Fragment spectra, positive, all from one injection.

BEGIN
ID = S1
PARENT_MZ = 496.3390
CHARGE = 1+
496.3401=62 C24H51NO7P+ precursor
313.2733=2
185.0760=6
184.0729=100 C5H15NO4P+
166.0617=2
124.9993=13 C2H6O4P+
104.1068=39 C5H14NO+
86.0963=11 C5H12N+
END
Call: LPC 16:0, C24H50NO7P, [M+H]+; lysophosphatidylcholine by its class-specific fragments. Retention time: 9.1 min.

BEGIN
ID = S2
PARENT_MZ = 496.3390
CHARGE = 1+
496.3399=54 C24H51NO7P+ precursor
313.2754=2
185.0764=7
184.0730=100 C5H15NO4P+
124.9995=11 C2H6O4P+
104.1068=32 C5H14NO+
86.0966=11 C5H12N+
END
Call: LPC 16:0, C24H50NO7P, [M+H]+; lysophosphatidylcholine by its class-specific fragments. Retention time: 9.1 min.

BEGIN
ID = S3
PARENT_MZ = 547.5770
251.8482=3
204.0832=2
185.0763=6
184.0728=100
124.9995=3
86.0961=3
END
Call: No annotation. Retention time: 9.1 min.

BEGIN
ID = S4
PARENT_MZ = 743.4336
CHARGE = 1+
743.4317=15 C42H63O11+ precursor
741.4174=45
683.4129=13 C40H59O9+ (C2H4O2 lost)
681.3964=16 C40H57O9+ (C2H6O2 lost)
438.3437=12
437.3404=46 C30H45O2+
419.3300=15 C30H43O+
297.2211=11 C21H29O+
290.0943=16
289.0912=100 C12H17O8+
247.0797=30 C10H15O7+
231.1736=11 C16H23O+
229.1948=29 C17H25+
229.0703=27 C10H13O6+
189.1630=19 C14H21+
187.0596=10 C8H11O5+
179.1056=22 C11H15O2+
169.0487=28 C8H9O4+
159.1157=11 C12H15+
137.0954=24 C9H13O+
135.1157=13 C10H15+
133.1005=14 C10H13+
127.0384=52 C6H7O3+
121.1005=19 C9H13+
119.0850=10 C9H11+
109.1013=13 C8H13+
109.0281=30 C6H5O2+
103.0388=18 C4H7O3+
END
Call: Composition C42H63O11+; not identified further. Retention time: 9.2 min.

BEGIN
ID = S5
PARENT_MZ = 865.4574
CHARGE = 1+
746.4203=7
745.4179=13 C41H61O12+
713.3903=14
695.3794=14 C33H59O15+
559.3630=13
500.3442=7
499.3415=17 C31H47O5+
481.3304=10 C31H45O4+
449.3048=7 C30H41O3+
297.2208=12 C21H29O+
248.0834=8
247.0809=100 C10H15O7+
229.0701=31 C10H13O6+
203.1791=7 C15H23+
189.1631=14 C14H21+
187.0598=22 C8H11O5+
169.0493=26 C8H9O4+
163.0751=12 C10H11O2+
151.0749=20 C9H11O2+
135.1163=11 C10H15+
133.1006=11 C10H13+
127.0385=71 C6H7O3+
109.0644=10 C7H9O+
109.0283=24 C6H5O2+
103.0387=12 C4H7O3+
97.0280=7 C5H5O2+
95.0491=9 C6H7O+
85.0283=10 C4H5O2+
END
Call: Ion C45H69O16+, likely [M+H]+ of C45H68O16; structure open. Retention time: 9.2 min.

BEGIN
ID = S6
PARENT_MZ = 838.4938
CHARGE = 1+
838.4943=24 C44H72NO14+ precursor
834.4367=10
723.4083=9 C42H59O10+
683.4146=16 C33H63O14+
455.3509=8 C30H47O3+
438.3446=14
437.3407=41 C30H45O2+
420.3336=11
419.3300=32 C30H43O+
297.2211=14 C21H29O+
289.0911=21 C12H17O8+
248.0834=23
247.0807=100 C10H15O7+
229.0699=34 C10H13O6+
213.1633=9 C16H21+
189.1633=21 C14H21+
187.0595=23 C8H11O5+
169.0494=26 C8H9O4+
159.1161=10 C12H15+
137.0958=12 C9H13O+
135.1165=13 C10H15+
133.1008=12 C10H13+
127.0385=67 C6H7O3+
121.1007=11 C9H13+
119.0852=9 C9H11+
109.1006=13 C8H13+
109.0283=24 C6H5O2+
103.0387=16 C4H7O3+
END
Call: Ion C44H72NO14+, likely [M+NH4]+ of C44H68O14; structure open. Retention time: 9.2 min.

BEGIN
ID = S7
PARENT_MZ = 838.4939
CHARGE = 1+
838.4941=20 C44H72NO14+ precursor
723.4111=9 C42H59O10+
683.4150=14 C33H63O14+
438.3447=11
437.3410=35 C30H45O2+
420.3341=10
419.3303=33 C30H43O+
297.2203=13 C21H29O+
289.0912=12 C12H17O8+
248.0840=19
247.0808=100 C10H15O7+
229.0701=35 C10H13O6+
213.1632=8 C16H21+
189.1633=24 C14H21+
187.0594=25 C8H11O5+
169.0490=29 C8H9O4+
159.1164=11 C12H15+
147.1160=10 C11H15+
137.0955=13 C9H13O+
135.1163=15 C10H15+
133.1006=11 C10H13+
128.0419=9
127.0384=73 C6H7O3+
121.1008=13 C9H13+
109.1008=13 C8H13+
109.0282=28 C6H5O2+
103.0387=14 C4H7O3+
97.0283=8 C5H5O2+
END
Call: Ion C44H72NO14+, likely [M+NH4]+ of C44H68O14; structure open. Likely class: Prenol lipids. Retention time: 9.2 min.

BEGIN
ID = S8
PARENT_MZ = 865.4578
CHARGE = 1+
805.4363=7 C43H65O14+ (C2H4O2 lost)
745.4155=11 C41H61O12+
713.3889=11
695.3788=15 C33H59O15+
559.3627=12 C33H51O7+
499.3418=17 C31H47O5+
481.3302=11 C31H45O4+
449.3050=9 C30H41O3+
297.2207=13 C21H29O+
248.0841=7
247.0808=100 C10H15O7+
229.0702=33 C10H13O6+
203.1789=8 C15H23+
189.1637=11 C14H21+
187.0592=18 C8H11O5+
169.0490=23 C8H9O4+
163.0748=13 C10H11O2+
151.0749=19 C9H11O2+
145.0491=8 C6H9O4+
135.1169=12 C10H15+
133.1008=10 C10H13+
127.0385=72 C6H7O3+
121.0999=6 C9H13+
109.0649=8 C7H9O+
109.0281=24 C6H5O2+
103.0387=14 C4H7O3+
95.0485=8 C6H7O+
85.0281=10 C4H5O2+
END
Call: Ion C45H69O16+, likely [M+H]+ of C45H68O16; structure open. Retention time: 9.2 min.

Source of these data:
Source: Melophlus (sponge)
Sample: setting: Guam; extract: dichloromethane-methanol (1:1); material: frozen sponge tissue; method: C18 reversed phase, positive ESI, Bruker ImpactII Qq-TOF
Title: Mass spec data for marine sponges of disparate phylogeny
